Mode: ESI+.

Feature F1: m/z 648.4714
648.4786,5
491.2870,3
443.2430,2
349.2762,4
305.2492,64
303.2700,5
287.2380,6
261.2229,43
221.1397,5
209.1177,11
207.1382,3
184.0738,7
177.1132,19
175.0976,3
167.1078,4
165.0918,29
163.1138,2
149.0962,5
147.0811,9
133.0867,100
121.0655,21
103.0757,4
Likely formula C34H62O10 ([M+NH4]+, ion C34H66NO10+). Confidence 0.96. tR 422 s.
Structure candidates for C34H62O10 [M+NH4]+, most likely first: 15% CCCCCCCCCCc1ccc(OCCOCCOCCOCCOCCOCCOCCOCCOCCO)cc1 (in silico) | 85% something else

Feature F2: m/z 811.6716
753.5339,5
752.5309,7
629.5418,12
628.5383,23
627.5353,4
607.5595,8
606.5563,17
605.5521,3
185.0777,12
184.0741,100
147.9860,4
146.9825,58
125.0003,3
Lipid SM 42:3;O2 (C47H91N2O6P, [M+H]+); chains and positions are not fixed. Confidence 0.97. tR 1343 s.

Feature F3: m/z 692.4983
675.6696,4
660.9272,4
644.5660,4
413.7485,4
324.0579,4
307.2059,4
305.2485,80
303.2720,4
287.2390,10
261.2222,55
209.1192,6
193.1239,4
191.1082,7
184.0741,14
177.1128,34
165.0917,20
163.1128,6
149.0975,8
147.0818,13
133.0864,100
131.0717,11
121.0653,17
Likely formula C36H66O11 ([M+NH4]+, ion C36H70NO11+). Confidence 0.92. tR 417 s.
Structure candidates for C36H66O11 [M+NH4]+, most likely first: 19% CCCCCCCCCCc1ccc(OCCOCCOCCOCCOCCOCCOCCOCCOCCOCCO)cc1 (in silico) | 4% CCCCCCCCCCc1ccccc1OCCOCCOCCOCCOCCOCCOCCOCCOCCOCCO | 77% something else

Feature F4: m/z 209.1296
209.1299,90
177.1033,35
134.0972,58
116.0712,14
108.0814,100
Tentative composition C11H17N2O2+. Confidence 0.71. tR 195 s.

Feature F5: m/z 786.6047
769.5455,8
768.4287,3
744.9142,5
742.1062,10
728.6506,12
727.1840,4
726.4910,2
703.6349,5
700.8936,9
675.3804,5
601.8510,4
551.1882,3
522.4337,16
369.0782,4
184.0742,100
Level 3: PC 36:2 | C44H84NO8P | [M+H]+. Sum composition; the individual chains are not resolved. tR 42 s.

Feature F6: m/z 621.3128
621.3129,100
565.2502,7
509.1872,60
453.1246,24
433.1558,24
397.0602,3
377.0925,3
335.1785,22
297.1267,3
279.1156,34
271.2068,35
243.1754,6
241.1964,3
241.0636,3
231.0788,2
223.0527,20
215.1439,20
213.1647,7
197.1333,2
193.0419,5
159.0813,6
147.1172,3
Likely formula C33H50O7P2 ([M+H]+, ion C33H51O7P2+). Class: Benzene and substituted derivatives. Confidence 0.96. tR 738 s.
Structure candidates for C33H50O7P2 [M+H]+, most likely first: 30% CC(C)(C)c1ccc(OP2OCC3(CO2)COP(=O)(Oc2ccc(C(C)(C)C)cc2C(C)(C)C)OC3)c(C(C)(C)C)c1 | 4% CC(C)(C)c1ccc(OP2(=O)OCC3(CO2)COP(=O)(c2ccc(C(C)(C)C)cc2C(C)(C)C)OC3)c(C(C)(C)C)c1 (in silico) | 66% something else

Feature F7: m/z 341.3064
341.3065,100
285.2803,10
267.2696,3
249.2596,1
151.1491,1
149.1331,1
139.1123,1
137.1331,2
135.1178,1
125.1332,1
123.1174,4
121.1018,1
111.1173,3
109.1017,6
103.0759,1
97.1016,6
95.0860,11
Composition C21H41O3+; not identified further. Class: Glycerolipids. Confidence 1.00. tR 1468 s.

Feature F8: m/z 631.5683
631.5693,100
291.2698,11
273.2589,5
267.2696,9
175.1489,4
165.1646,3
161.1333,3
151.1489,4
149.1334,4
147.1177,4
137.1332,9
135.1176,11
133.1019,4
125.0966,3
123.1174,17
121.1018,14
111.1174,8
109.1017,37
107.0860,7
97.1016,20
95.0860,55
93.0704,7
Composition C41H75O4+; not identified further. Class: Glycerolipids. Confidence 0.99. tR 1155 s.

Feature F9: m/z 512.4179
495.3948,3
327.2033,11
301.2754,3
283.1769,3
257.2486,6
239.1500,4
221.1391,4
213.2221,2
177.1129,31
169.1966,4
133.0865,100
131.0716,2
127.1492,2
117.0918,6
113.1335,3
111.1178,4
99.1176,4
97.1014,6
Likely formula C26H54O8 ([M+NH4]+, ion C26H58NO8+). Confidence 0.92. tR 449 s.
Structure candidates for C26H54O8 [M+NH4]+, most likely first: 38% Dodecylheptaglycol, CCCCCCCCCCCCOCCOCCOCCOCCOCCOCCOCCO | 4% CCCCCCCCCCC(C)OCCOCCOCCOCCOCCOCCOCCO (in silico) | 4% CCCCCCCC(CCCC)OCCOCCOCCOCCOCCOCCOCCO | 54% something else

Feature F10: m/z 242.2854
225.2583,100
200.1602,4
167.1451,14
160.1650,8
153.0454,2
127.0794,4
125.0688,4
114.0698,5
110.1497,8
Composition C16H36N+; not identified further. Confidence 1.00. tR 549 s.

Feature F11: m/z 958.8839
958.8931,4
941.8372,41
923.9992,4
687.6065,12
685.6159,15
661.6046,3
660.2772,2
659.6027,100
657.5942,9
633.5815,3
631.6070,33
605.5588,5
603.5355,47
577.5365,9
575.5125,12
Level 3: TG 58:3 | C61H112O6 | [M+NH4]+. tR 1746 s.

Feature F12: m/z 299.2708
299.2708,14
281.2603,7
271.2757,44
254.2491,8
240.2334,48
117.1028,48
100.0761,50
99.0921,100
Likely formula C17H34N2O2 ([M+H]+, ion C17H35N2O2+). Confidence 0.94. tR 355 s.
Structure candidates for C17H34N2O2 [M+H]+, most likely first: 8% CCCCCCCCCCCC(=O)NCCCN(C)C=O (in silico) | 3% CCCCCCCCCCCC(=O)NCCCCNC=O (in silico) | 89% something else

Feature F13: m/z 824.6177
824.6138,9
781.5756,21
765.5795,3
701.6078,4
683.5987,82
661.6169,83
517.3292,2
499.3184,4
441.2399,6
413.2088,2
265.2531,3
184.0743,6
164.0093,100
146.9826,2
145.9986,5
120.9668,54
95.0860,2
Composition C45H88NNaO8P+; not identified further. Class: Glycerophospholipids. Confidence 0.97. tR 1473 s.

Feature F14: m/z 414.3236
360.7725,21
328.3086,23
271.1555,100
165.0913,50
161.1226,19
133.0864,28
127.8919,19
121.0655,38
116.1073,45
Composition C23H44NO5+; not identified further. Confidence 1.00. tR 429 s.

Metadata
Species: Homo sapiens
Mass spectrometer: LTQ Orbitrap Velos
Strain: HEK293T
Treatment: viral protein NSP7 plasmid
Time: 48 h
Material: cells
Title: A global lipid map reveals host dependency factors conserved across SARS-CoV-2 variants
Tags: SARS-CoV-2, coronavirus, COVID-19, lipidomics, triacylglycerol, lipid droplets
